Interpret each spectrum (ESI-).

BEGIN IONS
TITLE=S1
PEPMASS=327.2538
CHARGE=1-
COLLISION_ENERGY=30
59.0138 72 C2H3O2-
94.9970 29
113.0613 34 C6H9O2-
248.2140 27 C17H28O-•
309.2427 42 C19H33O3- (H2O lost)
327.2546 100 C19H35O4- precursor
END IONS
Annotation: Ion formula C19H35O4-; adduct and structure open. Eluted at 14.2 min.

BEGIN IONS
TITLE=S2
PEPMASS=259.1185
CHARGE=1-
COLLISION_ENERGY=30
57.0346 13 C3H5O-
59.0138 51 C2H3O2-
73.0294 12 C3H5O2-
85.0293 4 C4H5O2-
87.0086 88 C3H3O3-
87.0450 4 C4H7O2-
95.0499 6 C6H7O-
97.0657 9 C6H9O-
99.0450 19 C5H7O2-
111.0814 13 C7H11O-
113.0608 12 C6H9O2-
127.0400 6 C6H7O3-
127.0765 5 C7H11O2-
143.0712 16 C7H11O3-
145.0507 4 C6H9O4-
153.0918 7 C9H13O2-
155.0714 4 C8H11O3-
155.1082 3
199.0979 3
215.0926 4 C10H15O5- (C2H4O lost)
241.1094 5
259.1194 100 C12H19O6- precursor
END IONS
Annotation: Ion formula C12H19O6-; adduct and structure open. Eluted at 14.2 min.

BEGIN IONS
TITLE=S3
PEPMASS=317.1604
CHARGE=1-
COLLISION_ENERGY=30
57.0115 14
57.0346 24 C3H5O-
59.0137 100 C2H3O2-
73.0295 23 C3H5O2-
87.0087 33 C3H3O3-
99.0452 47 C5H7O2-
113.0618 19 C6H9O2-
234.9766 27
273.1918 14
317.1619 40 C15H25O7- precursor
END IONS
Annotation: Ion formula C15H25O7-; adduct and structure open. Eluted at 14.2 min.

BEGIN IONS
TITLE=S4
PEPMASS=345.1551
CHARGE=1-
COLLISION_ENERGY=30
59.0138 100 C2H3O2-
66.8917 14
69.0770 15
80.0523 15
87.0085 21 C3H3O3-
113.0608 30 C6H9O2-
156.0795 15
213.2133 16
345.1571 24 C16H25O8- precursor
END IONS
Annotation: Ion formula C16H25O8-; adduct and structure open. Eluted at 14.2 min.

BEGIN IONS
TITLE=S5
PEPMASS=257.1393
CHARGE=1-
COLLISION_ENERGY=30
57.0345 33 C3H5O-
59.0136 30 C2H3O2-
77.0271 24
79.8745 23
87.0088 50 C3H3O3-
137.0618 25
153.0922 54 C9H13O2-
215.0913 34
257.1396 100 C13H21O5- precursor
END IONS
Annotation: Ion formula C13H21O5-; adduct and structure open. Eluted at 14.2 min.

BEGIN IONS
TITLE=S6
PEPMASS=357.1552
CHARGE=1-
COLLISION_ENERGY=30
59.0139 100 C2H3O2-
87.0087 34 C3H3O3-
143.0729 25
255.2993 21
END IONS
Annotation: Ion formula C17H25O8-; adduct and structure open. Eluted at 14.2 min.

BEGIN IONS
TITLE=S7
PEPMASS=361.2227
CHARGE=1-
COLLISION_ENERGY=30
55.9139 11
59.0139 100 C2H3O2-
73.0297 15 C3H5O2-
97.1285 14
301.1667 54
END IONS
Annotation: Ion formula C18H33O7-; adduct and structure open. Eluted at 14.2 min.

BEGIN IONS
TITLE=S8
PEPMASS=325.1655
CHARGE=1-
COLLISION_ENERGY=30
59.0138 57 C2H3O2-
79.0485 51
135.8667 52
237.1868 54 C15H25O2- (C2O4 lost)
325.1656 100 C17H25O6- precursor
END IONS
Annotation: Ion formula C17H25O6-; adduct and structure open. Another ion of the same compound would help confirm this. Eluted at 14.2 min.

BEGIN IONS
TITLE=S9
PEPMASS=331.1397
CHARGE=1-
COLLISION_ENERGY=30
59.0137 100 C2H3O2-
87.0087 15 C3H3O3-
113.0609 9 C6H9O2-
271.1187 16 C13H19O6- (C2H4O2 lost)
END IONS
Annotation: Ion formula C15H23O8-; adduct and structure open. Eluted at 14.2 min.

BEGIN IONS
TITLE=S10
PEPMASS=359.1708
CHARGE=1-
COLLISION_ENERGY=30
59.0138 100 C2H3O2-
70.9277 13
87.0087 19 C3H3O3-
113.0603 15 C6H9O2-
213.2159 10
246.9698 11
256.1049 13
323.1749 12
END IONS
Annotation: Ion formula C17H27O8-; adduct and structure open. Eluted at 14.2 min.

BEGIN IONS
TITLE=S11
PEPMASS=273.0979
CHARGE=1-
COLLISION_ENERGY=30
59.0138 100 C2H3O2-
87.0089 65 C3H3O3-
113.0611 26 C6H9O2-
153.8998 23
180.8982 23
213.0775 70 C10H13O5- (C2H4O2 lost)
240.8680 28
273.0989 59 C12H17O7- precursor
END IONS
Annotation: Ion formula C12H17O7-; adduct and structure open. Eluted at 14.2 min.

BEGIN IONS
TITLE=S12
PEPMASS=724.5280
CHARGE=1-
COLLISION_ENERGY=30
277.2173 100 C18H29O2-
278.2212 9
464.3157 14 C23H47NO6P-
724.5295 6 C41H75NO7P- precursor
END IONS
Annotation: Lipid PE O-36:4 (C41H76NO7P, [M-H]-); chains and positions are not fixed. Eluted at 14.2 min.

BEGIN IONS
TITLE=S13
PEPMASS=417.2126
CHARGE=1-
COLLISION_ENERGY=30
57.0349 12 C3H5O-
59.0137 100 C2H3O2-
113.0614 13 C6H9O2-
211.7914 9
227.8608 11
259.1483 10
END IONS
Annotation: Ion formula C20H33O9-; adduct and structure open. Eluted at 14.2 min.

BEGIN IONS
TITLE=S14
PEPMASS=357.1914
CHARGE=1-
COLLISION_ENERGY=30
57.0344 21 C3H5O-
59.0138 100 C2H3O2-
87.0090 38 C3H3O3-
122.9634 19
143.0715 46 C7H11O3-
171.0123 20
357.1883 40 C18H29O7- precursor
END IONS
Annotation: Ion formula C18H29O7-; adduct and structure open. Eluted at 14.2 min.

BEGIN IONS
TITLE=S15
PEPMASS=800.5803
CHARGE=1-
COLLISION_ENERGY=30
267.2327 3
279.2334 3
281.2090 4
281.2487 100 C18H33O2-
282.2519 4
283.2672 2
295.2642 3
307.2645 3
417.2783 4
518.3335 3
536.3367 3
768.5523 5
800.5812 24 C44H83NO9P- precursor
END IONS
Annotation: Ion C44H83NO9P-, likely [M-H]- of C44H84NO9P; structure open. Class: Glycerophospholipids. Eluted at 14.2 min.

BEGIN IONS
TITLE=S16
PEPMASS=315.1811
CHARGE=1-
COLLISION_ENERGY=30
59.0137 100 C2H3O2-
87.0089 27 C3H3O3-
127.0401 15 C6H7O3-
258.8825 12
271.0025 11
315.1819 26 C16H27O6- precursor
END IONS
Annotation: Ion formula C16H27O6-; adduct and structure open. Eluted at 14.2 min.

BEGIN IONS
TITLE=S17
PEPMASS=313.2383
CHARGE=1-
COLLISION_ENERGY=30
59.0138 100 C2H3O2-
87.0086 18 C3H3O3-
169.0898 17
255.1631 19
313.2390 67 C18H33O4- precursor
END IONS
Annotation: Ion formula C18H33O4-; adduct and structure open. Eluted at 14.3 min.

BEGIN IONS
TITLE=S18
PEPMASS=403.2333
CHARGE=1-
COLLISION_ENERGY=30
59.0139 100 C2H3O2-
65.9634 19
87.0085 33 C3H3O3-
113.0604 21 C6H9O2-
279.7997 20
END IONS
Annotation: Ion formula C20H35O8-; adduct and structure open. Eluted at 14.3 min.

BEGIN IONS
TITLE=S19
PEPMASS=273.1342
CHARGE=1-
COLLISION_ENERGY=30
57.0349 17 C3H5O-
59.0138 100 C2H3O2-
87.0087 36 C3H3O3-
97.0657 22 C6H9O-
213.0777 80 C10H13O5- (C3H8O lost)
273.1354 77 C13H21O6- precursor
END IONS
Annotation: Ion formula C13H21O6-; adduct and structure open. Eluted at 14.3 min.

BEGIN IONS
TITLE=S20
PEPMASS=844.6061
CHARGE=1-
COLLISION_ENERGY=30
210.1031 4
267.2328 97 C17H31O2-
268.2383 7
279.2336 17 C18H31O2-
281.2484 24 C18H33O2-
295.2643 100 C19H35O2-
296.2650 7
492.3117 5
770.5724 42 C43H81NO8P- (C3H6O2 lost)
771.5626 5
END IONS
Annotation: PC 17:1_19:1, C44H84NO8P, [M+CH3COO]-; phosphatidylcholine by its class-specific fragments. Eluted at 14.3 min.

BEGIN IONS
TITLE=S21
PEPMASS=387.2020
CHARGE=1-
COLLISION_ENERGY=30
59.0138 100 C2H3O2-
60.9661 16
87.0086 20 C3H3O3-
97.0654 25 C6H9O-
99.0456 18 C5H7O2-
113.0613 19 C6H9O2-
387.2009 46 C19H31O8- precursor
END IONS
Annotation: Ion formula C19H31O8-; adduct and structure open. Eluted at 14.3 min.

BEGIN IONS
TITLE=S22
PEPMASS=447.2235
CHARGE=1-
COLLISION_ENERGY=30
57.0348 51 C3H5O-
59.0139 100 C2H3O2-
87.0089 44 C3H3O3-
91.9034 34
110.0570 33
END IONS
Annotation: Ion formula C21H35O10-; adduct and structure open. Class: Prenol lipids. Eluted at 14.3 min.

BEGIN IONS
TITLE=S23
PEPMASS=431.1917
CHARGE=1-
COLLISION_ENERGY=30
59.0138 100 C2H3O2-
87.0087 34 C3H3O3-
113.0605 20 C6H9O2-
143.0720 22 C7H11O3-
183.1452 15
306.1959 15
END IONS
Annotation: Ion formula C20H31O10-; adduct and structure open. Eluted at 14.3 min.

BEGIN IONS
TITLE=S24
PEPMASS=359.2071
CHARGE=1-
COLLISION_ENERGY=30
56.9811 9
59.0138 100 C2H3O2-
87.0091 12 C3H3O3-
97.0664 13 C6H9O-
273.8975 9
END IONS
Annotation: Ion formula C18H31O7-; adduct and structure open. Eluted at 14.3 min.

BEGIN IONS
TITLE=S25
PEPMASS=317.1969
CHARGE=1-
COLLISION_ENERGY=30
59.0138 100 C2H3O2-
87.0086 31 C3H3O3-
99.0453 50 C5H7O2-
113.0609 18 C6H9O2-
146.8752 12
177.1150 12
191.9833 14
235.9736 12
317.1985 31 C16H29O6- precursor
END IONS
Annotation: Ion formula C16H29O6-; adduct and structure open. Eluted at 14.3 min.

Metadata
Organism or sample type: Caenorhabditis elegans
Instrument: Thermo Orbitrap ID-X Tribrid
This injection: material: whole worms (day 1 adults); method: negative mode lipidomics, C18; medium: NGM plates with OP50, 51 mM NaCl; time: day 1 adult; genotype: osm-8(dr170) mutant; sample source: C.Elegans tissue
Study: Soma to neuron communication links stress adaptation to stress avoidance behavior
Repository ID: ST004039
